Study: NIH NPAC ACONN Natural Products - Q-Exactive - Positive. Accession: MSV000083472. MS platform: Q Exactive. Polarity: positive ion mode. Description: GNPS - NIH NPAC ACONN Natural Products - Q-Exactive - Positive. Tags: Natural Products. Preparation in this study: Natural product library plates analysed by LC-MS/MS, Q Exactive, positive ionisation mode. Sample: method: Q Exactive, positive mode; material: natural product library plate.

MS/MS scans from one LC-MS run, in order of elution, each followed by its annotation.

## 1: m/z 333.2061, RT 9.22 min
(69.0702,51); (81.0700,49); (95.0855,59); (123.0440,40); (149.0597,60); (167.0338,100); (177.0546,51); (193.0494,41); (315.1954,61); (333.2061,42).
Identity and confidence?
Putatively 6,8-dihydroxy-3-(10-hydroxyundecyl)-3,4-dihydroisochromen-1-one (C20H30O5, [M+H-H2O]+): C(CCCCCCC(C)O)CCC1Cc2cc(O)cc(O)c2C(=O)O1 Chain isomers are possible. Compound class: Benzene and substituted derivatives.
Peak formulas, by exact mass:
- 333.2061 C20H29O4+ precursor
- 315.1954 C20H27O3+ loss of H2O
- 193.0494 C10H9O4+
- 177.0546 C10H9O3+
- 167.0338 C8H7O4+
- 149.0597 C9H9O2+
- 123.0440 C7H7O2+
- 95.0855 C7H11+
- 81.0700 C6H9+
- 69.0702 C5H9+

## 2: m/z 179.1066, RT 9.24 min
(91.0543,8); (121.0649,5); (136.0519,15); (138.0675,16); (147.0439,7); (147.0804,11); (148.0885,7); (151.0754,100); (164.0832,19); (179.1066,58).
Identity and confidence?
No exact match. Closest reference: 1-(3,4-dimethoxyphenyl)-2-methylpropan-2-ol, COc1ccc(CC(C)(C)O)cc1OC ([M+H-H2O]+ 193.1223), shifted by -14.0157 (-CH2). (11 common, 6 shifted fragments) Ion formula C11H15O2+. The formula is firmer than the structure.
Peak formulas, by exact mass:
- 179.1066 C11H15O2+ precursor
- 164.0832 C10H12O2+•
- 151.0754 C9H11O2+ loss of C2H4
- 147.0804 C10H11O+ loss of CH4O
- 138.0675 C8H10O2+•
- 136.0519 C8H8O2+•
- 121.0649 C8H9O+ loss of C3H6O
- 91.0543 C7H7+ loss of C4H8O2

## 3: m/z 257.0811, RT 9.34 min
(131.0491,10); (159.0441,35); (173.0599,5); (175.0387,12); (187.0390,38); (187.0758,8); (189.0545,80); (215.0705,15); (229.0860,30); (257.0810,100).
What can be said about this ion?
Ion formula C15H13O4+; adduct and structure open. Class: Coumarins and derivatives. Confidence 1.00.
Peak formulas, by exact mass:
- 257.0810 C15H13O4+ precursor
- 229.0860 C14H13O3+ loss of CO
- 215.0705 C13H11O3+ loss of C2H2O
- 189.0545 C11H9O3+ loss of C4H4O
- 187.0758 C12H11O2+ loss of C3H2O2
- 187.0390 C11H7O3+ loss of C4H6O
- 175.0387 C10H7O3+ loss of C5H6O
- 173.0599 C11H9O2+ loss of C4H4O2
- 159.0441 C10H7O2+ loss of C5H6O2
- 131.0491 C9H7O+

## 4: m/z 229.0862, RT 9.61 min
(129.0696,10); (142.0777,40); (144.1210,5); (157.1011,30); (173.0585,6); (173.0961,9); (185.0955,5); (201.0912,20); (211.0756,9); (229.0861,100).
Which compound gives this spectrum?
Formula C14H12O3, ion [M+H]+. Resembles trioxsalen (Cc1cc2cc3c(C)cc(=O)oc3c(C)c2o1) but not peak for peak; possibly an isomer. Belongs to Phenylpropanoids and polyketides / Coumarins and derivatives.
Peak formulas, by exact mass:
- 229.0861 C14H13O3+ precursor
- 201.0912 C13H13O2+ loss of CO
- 185.0955 C13H13O+ loss of CO2
- 173.0961 C12H13O+ loss of C2O2
- 157.1011 C12H13+ loss of C2O3
- 142.0777 C11H10+•
- 129.0696 C10H9+

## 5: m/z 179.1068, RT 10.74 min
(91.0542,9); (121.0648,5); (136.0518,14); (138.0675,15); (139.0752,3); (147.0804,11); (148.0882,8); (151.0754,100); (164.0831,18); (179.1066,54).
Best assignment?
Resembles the [M+H-H2O]+ spectrum of 1-(3,4-dimethoxyphenyl)-2-methylpropan-2-ol (COc1ccc(CC(C)(C)O)cc1OC, m/z 193.1223); the precursor differs by -CH2. (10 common, 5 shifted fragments) That gives C11H15O2+. The formula is firmer than the structure.
Peak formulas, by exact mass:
- 179.1066 C11H15O2+ precursor
- 164.0831 C10H12O2+•
- 151.0754 C9H11O2+ loss of C2H4
- 147.0804 C10H11O+ loss of CH4O
- 139.0752 C8H11O2+ loss of C3H4
- 138.0675 C8H10O2+•
- 136.0518 C8H8O2+•
- 121.0648 C8H9O+ loss of C3H6O
- 91.0542 C7H7+ loss of C4H8O2

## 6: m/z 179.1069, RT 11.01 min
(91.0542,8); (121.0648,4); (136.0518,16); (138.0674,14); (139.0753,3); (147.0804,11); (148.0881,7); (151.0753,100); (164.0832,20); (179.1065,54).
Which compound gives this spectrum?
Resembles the [M+H-H2O]+ spectrum of 1-(3,4-dimethoxyphenyl)-2-methylpropan-2-ol (COc1ccc(CC(C)(C)O)cc1OC, m/z 193.1223); the precursor differs by -CH2. (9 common, 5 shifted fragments) Ion formula C11H15O2+. The formula is firmer than the structure.
Peak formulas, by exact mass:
- 179.1065 C11H15O2+ precursor
- 164.0832 C10H12O2+•
- 151.0753 C9H11O2+ loss of C2H4
- 147.0804 C10H11O+ loss of CH4O
- 139.0753 C8H11O2+ loss of C3H4
- 138.0674 C8H10O2+•
- 136.0518 C8H8O2+•
- 121.0648 C8H9O+ loss of C3H6O
- 91.0542 C7H7+ loss of C4H8O2

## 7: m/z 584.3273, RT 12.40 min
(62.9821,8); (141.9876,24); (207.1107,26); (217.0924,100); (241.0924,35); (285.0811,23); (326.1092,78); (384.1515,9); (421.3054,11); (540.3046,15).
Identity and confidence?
No annotation.

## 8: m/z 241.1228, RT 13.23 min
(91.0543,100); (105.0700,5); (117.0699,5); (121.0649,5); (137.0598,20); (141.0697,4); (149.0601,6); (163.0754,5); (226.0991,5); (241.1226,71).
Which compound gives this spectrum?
Ion formula C16H17O2+; adduct and structure open. Confidence 1.00.
Peak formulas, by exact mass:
- 241.1226 C16H17O2+ precursor
- 163.0754 C10H11O2+ loss of C6H6
- 149.0601 C9H9O2+ loss of C7H8
- 137.0598 C8H9O2+
- 121.0649 C8H9O+
- 117.0699 C9H9+
- 105.0700 C8H9+
- 91.0543 C7H7+

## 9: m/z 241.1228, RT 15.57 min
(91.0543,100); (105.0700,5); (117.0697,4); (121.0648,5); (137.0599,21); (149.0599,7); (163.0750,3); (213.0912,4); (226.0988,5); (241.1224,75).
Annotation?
Ion formula C16H17O2+; adduct and structure open. Confidence 1.00.
Peak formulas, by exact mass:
- 241.1224 C16H17O2+ precursor
- 149.0599 C9H9O2+ loss of C7H8
- 137.0599 C8H9O2+
- 121.0648 C8H9O+
- 117.0697 C9H9+
- 105.0700 C8H9+
- 91.0543 C7H7+

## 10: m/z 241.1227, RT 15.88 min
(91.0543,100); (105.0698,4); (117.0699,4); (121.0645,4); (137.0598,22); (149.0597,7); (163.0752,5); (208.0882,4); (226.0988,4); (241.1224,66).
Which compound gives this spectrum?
Ion formula C16H17O2+; adduct and structure open. Confidence 1.00.
Peak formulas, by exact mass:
- 241.1224 C16H17O2+ precursor
- 163.0752 C10H11O2+ loss of C6H6
- 149.0597 C9H9O2+ loss of C7H8
- 137.0598 C8H9O2+
- 121.0645 C8H9O+
- 117.0699 C9H9+
- 105.0698 C8H9+
- 91.0543 C7H7+

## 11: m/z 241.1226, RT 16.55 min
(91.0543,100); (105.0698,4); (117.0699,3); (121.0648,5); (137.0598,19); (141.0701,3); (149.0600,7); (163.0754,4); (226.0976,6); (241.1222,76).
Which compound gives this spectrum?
Ion formula C16H17O2+; adduct and structure open. Confidence 1.00.
Peak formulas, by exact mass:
- 241.1222 C16H17O2+ precursor
- 149.0600 C9H9O2+ loss of C7H8
- 137.0598 C8H9O2+
- 121.0648 C8H9O+
- 91.0543 C7H7+
